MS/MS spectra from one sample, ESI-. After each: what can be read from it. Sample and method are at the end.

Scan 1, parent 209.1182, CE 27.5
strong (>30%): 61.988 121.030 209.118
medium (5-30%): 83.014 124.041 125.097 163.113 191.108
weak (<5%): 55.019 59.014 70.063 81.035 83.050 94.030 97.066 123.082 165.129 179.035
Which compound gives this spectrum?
Ion formula C12H17O3-; adduct and structure open.

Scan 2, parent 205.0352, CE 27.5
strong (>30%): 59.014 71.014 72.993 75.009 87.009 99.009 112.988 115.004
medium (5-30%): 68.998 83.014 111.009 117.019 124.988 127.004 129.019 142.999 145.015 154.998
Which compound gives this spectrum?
Ion formula C7H9O7-; adduct and structure open.

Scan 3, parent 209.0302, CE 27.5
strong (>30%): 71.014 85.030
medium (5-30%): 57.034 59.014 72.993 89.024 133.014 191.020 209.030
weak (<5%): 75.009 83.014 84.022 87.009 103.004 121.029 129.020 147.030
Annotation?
[M-H]- of Mucic acid (C6H10O8); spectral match. O=C(O)C(O)C(O)C(O)C(O)C(=O)O. Compound class: Organic oxygen compounds / Organooxygen compounds.

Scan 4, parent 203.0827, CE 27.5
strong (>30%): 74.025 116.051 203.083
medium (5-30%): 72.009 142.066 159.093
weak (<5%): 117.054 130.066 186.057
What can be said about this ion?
[M-H]- of Tryptophan (C11H12N2O2); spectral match. c12ccccc1c(CC(N)C(=O)O)c[nH]2. Belongs to Organoheterocyclic compounds / Indoles and derivatives.

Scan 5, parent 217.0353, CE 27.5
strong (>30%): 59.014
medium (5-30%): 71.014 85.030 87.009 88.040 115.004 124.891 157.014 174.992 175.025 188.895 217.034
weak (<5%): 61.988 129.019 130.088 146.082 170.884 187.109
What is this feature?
Ion formula C8H9O7-; adduct and structure open.

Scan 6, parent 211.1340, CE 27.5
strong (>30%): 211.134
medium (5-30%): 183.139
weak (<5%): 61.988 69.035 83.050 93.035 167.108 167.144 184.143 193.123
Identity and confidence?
Ion formula C12H19O3-; adduct and structure open. Likely class: Fatty Acyls.

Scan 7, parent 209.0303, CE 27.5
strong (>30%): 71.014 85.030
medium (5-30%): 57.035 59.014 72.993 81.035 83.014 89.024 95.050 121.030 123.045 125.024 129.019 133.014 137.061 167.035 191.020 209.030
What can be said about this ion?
C6H10O8, [M-H]-: Mucic acid or an isomer (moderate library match). O=C(O)C(O)C(O)C(O)C(O)C(=O)O. (Organooxygen compounds).

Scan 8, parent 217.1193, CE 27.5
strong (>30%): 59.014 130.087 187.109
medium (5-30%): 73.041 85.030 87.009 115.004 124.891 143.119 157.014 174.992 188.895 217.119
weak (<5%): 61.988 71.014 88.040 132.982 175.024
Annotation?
C9H17N2O4-; most likely C9H18N2O4 as [M-H]-. No structure assigned. Likely class: Carboxylic acids and derivatives.
Ranked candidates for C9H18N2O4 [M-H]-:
Serylleucine, CC(C)CC(NC(=O)C(N)CO)C(=O)O, p=0.06
Ser-Ile, CCC(C)C(NC(=O)C(N)CO)C(=O)O, p=0.05
other, p=0.89

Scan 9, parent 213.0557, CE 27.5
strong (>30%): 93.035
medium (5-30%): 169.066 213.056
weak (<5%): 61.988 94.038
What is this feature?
Ion formula C13H9O3-; adduct and structure open.

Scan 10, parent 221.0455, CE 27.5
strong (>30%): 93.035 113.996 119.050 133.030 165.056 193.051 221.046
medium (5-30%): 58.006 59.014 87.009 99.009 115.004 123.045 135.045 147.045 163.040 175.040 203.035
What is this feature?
Ion formula C11H9O5-; adduct and structure open.

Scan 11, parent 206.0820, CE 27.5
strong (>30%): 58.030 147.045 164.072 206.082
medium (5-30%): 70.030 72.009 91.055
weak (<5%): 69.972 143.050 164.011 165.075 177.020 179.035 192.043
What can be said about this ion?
Level 2: N-acetylphenylalanine | C11H13NO3 | [M-H]- | CC(=O)NC(Cc1ccccc1)C(=O)O. Class: Organic acids and derivatives / Carboxylic acids and derivatives.

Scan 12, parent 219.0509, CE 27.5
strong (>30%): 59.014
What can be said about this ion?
C8H11O7-; most likely C8H12O7 as [M-H]-. No structure assigned.
Ranked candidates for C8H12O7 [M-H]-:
[2-(1,2-dihydroxyethyl)-4-hydroxy-5-oxooxolan-3-yl] acetate, CC(=O)OC1C(O)C(=O)OC1C(O)CO, p=0.14
[2-(2-hydroxyethoxy)-2-oxoethyl] 2-acetyloxyacetate, CC(=O)OCC(=O)OCC(=O)OCCO, p=0.05
[2-(3,4-dihydroxy-5-oxooxolan-2-yl)-2-hydroxyethyl] acetate, CC(=O)OCC(O)C1OC(=O)C(O)C1O, p=0.05
other, p=0.76

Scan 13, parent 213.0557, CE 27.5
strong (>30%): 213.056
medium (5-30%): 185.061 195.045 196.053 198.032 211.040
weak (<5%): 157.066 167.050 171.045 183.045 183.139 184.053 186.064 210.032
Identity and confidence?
Ion formula C13H9O3-; adduct and structure open.

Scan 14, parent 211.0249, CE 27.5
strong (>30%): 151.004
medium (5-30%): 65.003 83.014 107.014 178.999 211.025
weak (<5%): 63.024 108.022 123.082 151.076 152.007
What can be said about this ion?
Ion formula C9H7O6-; adduct and structure open.

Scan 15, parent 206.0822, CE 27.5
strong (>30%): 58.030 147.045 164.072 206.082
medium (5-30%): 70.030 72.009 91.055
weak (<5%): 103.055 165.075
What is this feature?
Putatively N-acetylphenylalanine (C11H13NO3, [M-H]-): CC(=O)NC(Cc1ccccc1)C(=O)O. Belongs to Organic acids and derivatives / Carboxylic acids and derivatives.

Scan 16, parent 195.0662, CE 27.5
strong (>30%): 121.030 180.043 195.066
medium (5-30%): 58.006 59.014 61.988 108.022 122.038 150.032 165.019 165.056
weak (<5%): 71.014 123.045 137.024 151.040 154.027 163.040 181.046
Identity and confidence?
Ion formula C10H11O4-; adduct and structure open. Likely class: Phenols.

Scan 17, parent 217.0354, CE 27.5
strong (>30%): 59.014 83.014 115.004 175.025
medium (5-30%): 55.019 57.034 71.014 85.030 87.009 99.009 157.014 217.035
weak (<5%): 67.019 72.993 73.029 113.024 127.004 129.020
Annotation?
Ion formula C8H9O7-; adduct and structure open.

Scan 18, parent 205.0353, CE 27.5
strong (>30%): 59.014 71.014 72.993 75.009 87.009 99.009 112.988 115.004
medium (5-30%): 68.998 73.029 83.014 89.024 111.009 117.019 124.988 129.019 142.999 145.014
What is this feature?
Ion formula C7H9O7-; adduct and structure open.

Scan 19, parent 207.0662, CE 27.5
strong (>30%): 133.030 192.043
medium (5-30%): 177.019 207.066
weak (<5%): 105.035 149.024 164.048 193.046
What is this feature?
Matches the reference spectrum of Methyl ferulate. Formula C11H12O4, ion [M-H]-, structure c1(C=CC(=O)OC)ccc(O)c(OC)c1. No standard was run, so an isomer is possible. Compound class: Phenylpropanoids and polyketides > Cinnamic acids and derivatives.

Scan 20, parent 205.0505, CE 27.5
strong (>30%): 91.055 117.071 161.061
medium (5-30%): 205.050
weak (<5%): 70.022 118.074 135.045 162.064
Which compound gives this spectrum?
C11H9O4-; most likely C11H10O4 as [M-H]-. No structure assigned.

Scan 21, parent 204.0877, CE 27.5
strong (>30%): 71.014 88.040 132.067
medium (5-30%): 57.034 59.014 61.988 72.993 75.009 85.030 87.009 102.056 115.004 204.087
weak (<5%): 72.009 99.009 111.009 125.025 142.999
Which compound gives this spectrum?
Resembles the [M-H]- spectrum of pantothenic acid (CC(C)(CO)C(O)C(=O)NCCC(=O)O, m/z 218.1034); the precursor differs by -CH2. That gives C8H15NO5 ([M-H]-). Reads as one CH2 fewer (demethylated form or lower homolog). The scaffold is a hypothesis.

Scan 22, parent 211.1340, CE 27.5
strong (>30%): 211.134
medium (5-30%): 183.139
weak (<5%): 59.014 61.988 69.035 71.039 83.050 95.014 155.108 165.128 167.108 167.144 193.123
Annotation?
Ion formula C12H19O3-; adduct and structure open. Likely class: Fatty Acyls.

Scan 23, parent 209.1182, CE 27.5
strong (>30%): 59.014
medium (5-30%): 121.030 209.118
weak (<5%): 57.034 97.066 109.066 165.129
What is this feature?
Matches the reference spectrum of Jasmonic acid. Formula C12H18O3, ion [M-H]-, structure CCC=CCC1C(=O)CCC1CC(=O)O. (Lipids and lipid-like molecules / Fatty Acyls).

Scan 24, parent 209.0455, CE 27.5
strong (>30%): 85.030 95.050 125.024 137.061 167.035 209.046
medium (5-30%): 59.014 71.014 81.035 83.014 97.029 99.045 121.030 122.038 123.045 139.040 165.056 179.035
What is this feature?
Ion formula C10H9O5-; adduct and structure open.

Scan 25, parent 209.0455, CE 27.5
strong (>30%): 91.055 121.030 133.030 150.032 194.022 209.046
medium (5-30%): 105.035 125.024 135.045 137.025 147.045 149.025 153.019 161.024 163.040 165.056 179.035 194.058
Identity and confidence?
Ion formula C10H9O5-; adduct and structure open.

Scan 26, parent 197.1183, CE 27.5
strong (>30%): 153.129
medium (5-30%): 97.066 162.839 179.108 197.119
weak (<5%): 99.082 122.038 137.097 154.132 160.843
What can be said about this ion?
Ion formula C11H17O3-; adduct and structure open.

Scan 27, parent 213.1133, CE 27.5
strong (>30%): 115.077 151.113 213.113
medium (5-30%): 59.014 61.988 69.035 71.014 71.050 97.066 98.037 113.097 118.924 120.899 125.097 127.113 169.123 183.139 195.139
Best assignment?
Ion formula C11H17O4-; adduct and structure open.

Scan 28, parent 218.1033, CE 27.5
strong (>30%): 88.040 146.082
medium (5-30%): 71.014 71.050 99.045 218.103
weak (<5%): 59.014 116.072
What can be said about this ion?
C9H17NO5, seen as [M-H]-. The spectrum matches pantothenic acid, CC(C)(CO)C(O)C(=O)NCCC(=O)O (MSI level 2). Isomers are not excluded. Class: Organooxygen compounds.

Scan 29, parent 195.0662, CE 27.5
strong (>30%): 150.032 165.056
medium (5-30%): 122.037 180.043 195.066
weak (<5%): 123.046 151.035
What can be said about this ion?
Ion formula C10H11O4-; adduct and structure open.

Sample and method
Source given for the study: Arundina graminifolia
MS platform: Q Exactive
Data set: Reference metabolome of Arundina graminifolia, several tissues, redundant spectra removed
